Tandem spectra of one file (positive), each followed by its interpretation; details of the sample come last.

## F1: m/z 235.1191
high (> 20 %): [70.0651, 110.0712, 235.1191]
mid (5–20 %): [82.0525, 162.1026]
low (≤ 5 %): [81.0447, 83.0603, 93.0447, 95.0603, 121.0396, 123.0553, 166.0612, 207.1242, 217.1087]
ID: C11H14N4O2, seen as [M+H]+. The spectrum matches Cyclo(his-pro), c1ncc(CC2NC(=O)C3CCCN3C2=O)[nH]1 (MSI level 2). Isomers are not excluded. Elutes at 1.1 min.
Assigned peaks: 70.0651 C4H8N+ (C7H7N3O2 lost); 81.0447 C4H5N2+ (C7H10N2O2 lost); 83.0603 C4H7N2+ (C7H8N2O2 lost); 93.0447 C5H5N2+ (C6H10N2O2 lost); 95.0603 C5H7N2+ (C6H8N2O2 lost); 110.0712 C5H8N3+ (C6H7NO2 lost); 121.0396 C6H5N2O+ (C5H10N2O lost); 123.0553 C6H7N2O+ (C5H8N2O lost); 162.1026 C9H12N3+ (C2H3NO2 lost); 166.0612 C7H8N3O2+ (C4H7N lost); 207.1242 C10H15N4O+ (CO lost); 217.1087 C11H13N4O+ (H2O lost); 235.1191 C11H15N4O2+ (precursor)

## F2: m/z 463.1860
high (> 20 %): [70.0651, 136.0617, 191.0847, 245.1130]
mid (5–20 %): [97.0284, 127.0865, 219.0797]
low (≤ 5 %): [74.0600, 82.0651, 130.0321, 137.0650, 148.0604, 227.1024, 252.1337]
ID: Ion formula C18H31N4O8S+; adduct and structure open. Likely class: Polypeptides. Estimated probability 0.97. Elutes at 1.1 min.
Assigned peaks: 70.0651 C4H8N+; 97.0284 C5H5O2+; 127.0865 C6H11N2O+; 245.1130 C10H17N2O5+

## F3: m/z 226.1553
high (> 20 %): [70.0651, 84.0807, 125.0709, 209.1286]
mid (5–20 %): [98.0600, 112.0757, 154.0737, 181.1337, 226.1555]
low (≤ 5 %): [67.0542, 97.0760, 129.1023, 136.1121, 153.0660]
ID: Ion formula C11H20N3O2+; adduct and structure open. Estimated probability 0.99. Elutes at 1.2 min.
Assigned peaks: 70.0651 C4H8N+ (C7H12N2O2 lost); 84.0807 C5H10N+ (C6H10N2O2 lost); 98.0600 C5H8NO+ (C6H12N2O lost); 112.0757 C6H10NO+ (C5H10N2O lost); 125.0709 C6H9N2O+ (C5H11NO lost); 154.0737 C7H10N2O2+•; 181.1337 C10H17N2O+ (CH3NO lost); 209.1286 C11H17N2O2+ (NH3 lost); 226.1555 C11H20N3O2+ (precursor)

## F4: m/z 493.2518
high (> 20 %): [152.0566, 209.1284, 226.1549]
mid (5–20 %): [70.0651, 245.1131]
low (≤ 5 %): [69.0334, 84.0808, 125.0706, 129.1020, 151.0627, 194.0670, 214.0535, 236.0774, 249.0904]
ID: Unknown. Elutes at 1.2 min.

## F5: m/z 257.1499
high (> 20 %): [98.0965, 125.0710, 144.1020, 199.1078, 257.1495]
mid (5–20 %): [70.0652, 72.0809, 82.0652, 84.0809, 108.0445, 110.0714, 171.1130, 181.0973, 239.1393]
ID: Ion formula C12H21N2O4+; adduct and structure open. Likely class: Carboxylic acids and derivatives. Estimated probability 0.98. Elutes at 1.3 min.
Assigned peaks: 70.0652 C4H8N+ (C8H13NO4 lost); 72.0809 C4H10N+ (C8H11NO4 lost); 82.0652 C5H8N+ (C7H13NO4 lost); 84.0809 C5H10N+ (C7H11NO4 lost); 98.0965 C6H12N+ (C6H9NO4 lost); 108.0445 C6H6NO+ (C6H15NO3 lost); 125.0710 C6H9N2O+ (C6H12O3 lost); 144.1020 C7H14NO2+ (C5H7NO2 lost); 171.1130 C8H15N2O2+ (C4H6O2 lost); 181.0973 C9H13N2O2+ (C3H8O2 lost); 199.1078 C9H15N2O3+ (C3H6O lost); 239.1393 C12H19N2O3+ (H2O lost); 257.1495 C12H21N2O4+ (precursor)

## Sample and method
Source: Burkholderia
Acquired on: Orbitrap ID-X
Study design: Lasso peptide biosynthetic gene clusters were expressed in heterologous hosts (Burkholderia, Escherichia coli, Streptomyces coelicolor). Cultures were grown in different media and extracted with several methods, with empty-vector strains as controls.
Method: Orbitrap ID-X LC-MS/MS
Extract: XAD resin
Medium: M20
Title: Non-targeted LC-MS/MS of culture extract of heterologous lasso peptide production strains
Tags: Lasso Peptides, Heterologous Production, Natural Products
